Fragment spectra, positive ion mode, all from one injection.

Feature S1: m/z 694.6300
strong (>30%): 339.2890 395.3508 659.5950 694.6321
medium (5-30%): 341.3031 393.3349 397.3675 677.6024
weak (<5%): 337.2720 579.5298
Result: [M+NH4]+ of DG 18:1_22:1, C43H80O5 (rule-based lipid annotation). Eluted at 542 s.
Assigned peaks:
  694.6321 precursor
  659.5950 C43H79O4+ (loss of H2O + NH3)
  397.3675 C25H49O3+
  395.3508 C25H47O3+
  393.3349 C25H45O3+
  341.3031 C21H41O3+
  339.2890 C21H39O3+
  337.2720 C21H37O3+

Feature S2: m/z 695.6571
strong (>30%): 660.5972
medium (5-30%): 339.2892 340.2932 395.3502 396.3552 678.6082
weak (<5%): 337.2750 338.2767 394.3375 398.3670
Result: No confident match or formula. Eluted at 542 s.

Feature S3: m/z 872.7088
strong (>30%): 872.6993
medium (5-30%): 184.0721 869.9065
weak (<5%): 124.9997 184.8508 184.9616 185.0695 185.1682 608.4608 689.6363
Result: Fragments are those of a phosphatidylcholine. Mass fits PC 42:1, C50H98NO8P, as [M+H]+. Eluted at 543 s.
Assigned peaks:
  608.4608 C32H67NO7P+
  184.0721 C5H15NO4P+
  124.9997 C2H6O4P+

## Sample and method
Organism: Mus musculus
Time: 36 weeks of age
Material: sciatic nerve
Treatment: high-fat diet (54% kcal lard)
Method: QTOF positive mode
Genotype: wild type
Strain: BKS (C57BLKS/J)
Title: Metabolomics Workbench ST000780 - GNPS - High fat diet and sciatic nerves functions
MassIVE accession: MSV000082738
